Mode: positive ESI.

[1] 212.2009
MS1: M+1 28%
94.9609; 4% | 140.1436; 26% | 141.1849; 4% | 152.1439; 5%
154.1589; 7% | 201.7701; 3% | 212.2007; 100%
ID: Composition C13H26NO+; not identified further. It comes off at 23.3 min. Collision energy 21.
Peak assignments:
  140.1436 = C9H18N+
  152.1439 = C10H18N+
  154.1589 = C10H20N+
  212.2007 = precursor

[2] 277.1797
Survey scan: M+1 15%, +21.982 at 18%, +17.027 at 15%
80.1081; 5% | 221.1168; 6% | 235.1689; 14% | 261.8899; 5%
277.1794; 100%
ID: Composition C17H25O3+; not identified further. It comes off at 24.2 min. Collision energy 21.
Peak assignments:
  221.1168 = C13H17O3+
  235.1689 = C15H23O2+
  277.1794 = precursor

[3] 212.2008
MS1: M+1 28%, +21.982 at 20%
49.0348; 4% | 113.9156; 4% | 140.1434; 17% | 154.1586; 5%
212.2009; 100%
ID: Composition C13H26NO+; not identified further. It comes off at 24.3 min. Collision energy 21.
Peak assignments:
  140.1434 = C9H18N+
  154.1586 = C10H20N+
  212.2009 = precursor

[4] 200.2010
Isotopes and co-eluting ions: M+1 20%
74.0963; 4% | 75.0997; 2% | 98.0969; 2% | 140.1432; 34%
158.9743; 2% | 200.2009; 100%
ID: Composition C12H26NO+; not identified further. It comes off at 23.1 min. Collision energy 21.
Peak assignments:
  74.0963 = C4H12N+
  98.0969 = C6H12N+
  140.1432 = C9H18N+
  200.2009 = precursor

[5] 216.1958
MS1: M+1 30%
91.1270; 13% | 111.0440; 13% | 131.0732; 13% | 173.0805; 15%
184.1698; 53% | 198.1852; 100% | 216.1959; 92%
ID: Ion C12H26NO2+, likely [M+H]+ of C12H25NO2; structure open. It comes off at 22.9 min. Collision energy 21.
Peak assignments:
  184.1698 = C11H22NO+
  198.1852 = C12H24NO+
  216.1959 = precursor

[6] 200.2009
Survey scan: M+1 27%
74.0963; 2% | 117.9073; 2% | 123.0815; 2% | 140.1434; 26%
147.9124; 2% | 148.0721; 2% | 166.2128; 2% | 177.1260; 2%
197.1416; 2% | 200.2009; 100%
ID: Composition C12H26NO+; not identified further. It comes off at 23.7 min. Collision energy 21.
Peak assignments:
  74.0963 = C4H12N+
  140.1434 = C9H18N+
  200.2009 = precursor

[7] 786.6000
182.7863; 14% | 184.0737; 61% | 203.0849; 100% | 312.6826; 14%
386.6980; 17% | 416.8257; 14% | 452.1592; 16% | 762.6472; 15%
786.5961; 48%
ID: Fragments are those of a phosphatidylcholine. Mass fits PC 36:2, C44H84NO8P, as [M+H]+. It comes off at 23.8 min. Collision energy 21.
Peak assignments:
  184.0737 = C5H15NO4P+
  203.0849 = C16H11+
  786.5961 = precursor

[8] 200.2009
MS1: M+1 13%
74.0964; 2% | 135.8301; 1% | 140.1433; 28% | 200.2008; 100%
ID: Composition C12H26NO+; not identified further. It comes off at 22.8 min. Collision energy 21.
Peak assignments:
  74.0964 = C4H12N+
  140.1433 = C9H18N+
  200.2008 = precursor

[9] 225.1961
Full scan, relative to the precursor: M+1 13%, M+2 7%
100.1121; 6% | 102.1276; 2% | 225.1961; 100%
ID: [M+H]+ of C13H24N2O: Dicyclohexylurea, O=C(NC1CCCCC1)NC1CCCCC1. Class: Organic carbonic acids and derivatives. It comes off at 23.1 min. Collision energy 21.
Chance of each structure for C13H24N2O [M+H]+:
  91% Dicyclohexylurea, O=C(NC1CCCCC1)NC1CCCCC1
  9% none of these
Peak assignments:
  100.1121 = C6H14N+ from *NC1CCCCC1
  102.1276 = C6H16N+
  225.1961 = precursor

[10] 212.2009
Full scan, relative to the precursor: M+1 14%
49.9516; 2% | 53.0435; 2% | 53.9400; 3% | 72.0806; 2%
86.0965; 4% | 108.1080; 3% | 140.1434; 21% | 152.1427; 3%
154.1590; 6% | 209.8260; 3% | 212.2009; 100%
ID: Composition C13H26NO+; not identified further. It comes off at 22.9 min. Collision energy 21.
Peak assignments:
  72.0806 = C4H10N+
  86.0965 = C5H12N+
  140.1434 = C9H18N+
  152.1427 = C10H18N+
  154.1590 = C10H20N+
  212.2009 = precursor

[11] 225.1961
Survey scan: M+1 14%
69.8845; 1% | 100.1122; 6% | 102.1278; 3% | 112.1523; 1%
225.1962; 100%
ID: Composition C13H25N2O+; not identified further. It comes off at 22.8 min. Collision energy 21.
Chance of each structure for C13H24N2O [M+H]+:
  36% Dicyclohexylurea, O=C(NC1CCCCC1)NC1CCCCC1
  64% none of these
Peak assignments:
  100.1122 = C6H14N+
  102.1278 = C6H16N+
  225.1962 = precursor

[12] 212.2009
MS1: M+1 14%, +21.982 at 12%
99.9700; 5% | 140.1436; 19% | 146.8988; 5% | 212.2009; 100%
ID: Composition C13H26NO+; not identified further. It comes off at 24.6 min. Collision energy 21.
Peak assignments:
  140.1436 = C9H18N+
  212.2009 = precursor

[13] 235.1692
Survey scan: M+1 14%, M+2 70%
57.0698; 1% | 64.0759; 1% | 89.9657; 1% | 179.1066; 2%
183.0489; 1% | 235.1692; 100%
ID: Composition C15H23O2+; not identified further. It comes off at 24.5 min. Collision energy 21.
Chance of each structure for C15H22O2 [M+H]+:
  14% 3,5-Di-tert-butylsalicylaldehyde, CC(C)(C)c1cc(C=O)c(O)c(C(C)(C)C)c1
  7% 3,5-Ditert-butyl-4-hydroxybenzaldehyde, CC(C)(C)c1cc(C=O)cc(C(C)(C)C)c1O
  4% butan-2-yl 4-tert-butylbenzoate, CCC(C)OC(=O)c1ccc(C(C)(C)C)cc1
  75% none of these
Peak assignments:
  57.0698 = C4H9+
  179.1066 = C11H15O2+
  235.1692 = precursor

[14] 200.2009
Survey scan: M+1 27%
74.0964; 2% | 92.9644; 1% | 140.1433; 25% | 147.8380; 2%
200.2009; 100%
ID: Composition C12H26NO+; not identified further. It comes off at 22.9 min. Collision energy 21.
Peak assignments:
  74.0964 = C4H12N+
  140.1433 = C9H18N+
  200.2009 = precursor

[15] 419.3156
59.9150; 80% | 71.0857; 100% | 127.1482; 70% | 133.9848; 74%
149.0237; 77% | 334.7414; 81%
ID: Composition C26H43O4+; not identified further. It comes off at 24.5 min. Collision energy 21.
Chance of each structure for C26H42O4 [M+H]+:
  14% Bis(3,5,5-trimethylhexyl) phthalate, CC(CCOC(=O)c1ccccc1C(=O)OCCC(C)CC(C)(C)C)CC(C)(C)C
  5% Octyl decyl phthalate, CCCCCCCCCCOC(=O)c1ccccc1C(=O)OCCCCCCCC
  5% Diisononyl phthalate, CC(C)CCCCCCOC(=O)c1ccccc1C(=O)OCCCCCCC(C)C
  3% bis(2-methyloctyl) benzene-1,2-dicarboxylate, CCCCCCC(C)COC(=O)c1ccccc1C(=O)OCC(C)CCCCCC
  73% none of these
Peak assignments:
  71.0857 = C5H11+
  127.1482 = C9H19+
  149.0237 = C8H5O3+

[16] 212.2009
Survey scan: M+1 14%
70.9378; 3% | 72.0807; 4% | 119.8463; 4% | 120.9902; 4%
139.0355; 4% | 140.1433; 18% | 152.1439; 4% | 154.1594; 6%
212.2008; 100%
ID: Composition C13H26NO+; not identified further. It comes off at 23.5 min. Collision energy 21.
Peak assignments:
  72.0807 = C4H10N+
  140.1433 = C9H18N+
  152.1439 = C10H18N+
  154.1594 = C10H20N+
  212.2008 = precursor

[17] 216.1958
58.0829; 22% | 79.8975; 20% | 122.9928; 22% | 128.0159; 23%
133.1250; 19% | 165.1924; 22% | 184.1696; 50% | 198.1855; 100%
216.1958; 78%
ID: Composition C12H26NO2+; not identified further. It comes off at 23.6 min. Collision energy 21.
Peak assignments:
  184.1696 = C11H22NO+
  198.1855 = C12H24NO+
  216.1958 = precursor

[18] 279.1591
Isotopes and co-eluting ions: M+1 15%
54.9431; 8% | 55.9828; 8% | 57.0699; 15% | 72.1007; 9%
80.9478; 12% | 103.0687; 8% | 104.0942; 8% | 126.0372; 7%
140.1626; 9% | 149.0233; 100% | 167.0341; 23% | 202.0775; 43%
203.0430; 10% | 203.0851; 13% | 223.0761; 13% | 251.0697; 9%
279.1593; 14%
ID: Composition C16H23O4+; not identified further. It comes off at 24.1 min. Collision energy 21.
Chance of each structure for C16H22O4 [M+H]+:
  6% Diisobutyl phthalate, CC(C)COC(=O)c1ccccc1C(=O)OCC(C)C
  4% Octyl hydrogen phthalate, CCCCCCCCOC(=O)c1ccccc1C(=O)O
  90% none of these
Peak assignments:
  57.0699 = C4H9+
  149.0233 = C8H5O3+
  167.0341 = C8H7O4+
  279.1593 = precursor

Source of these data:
Organism or sample type: Homo sapiens; human cytomegalovirus
Mass spectrometer: Thermo Orbitrap Exploris 240
Sample: treatment: HCMV infection with vehicle (water); method: positive mode, reversed phase C18; strain: primary human foreskin fibroblasts (HFF); time: 72 hours post infection; material: cultured primary fibroblast cells; chromatography: Reversed phase; Phenomenex Kinetex C18 (100 x 2.1mm,2.6um)
Study: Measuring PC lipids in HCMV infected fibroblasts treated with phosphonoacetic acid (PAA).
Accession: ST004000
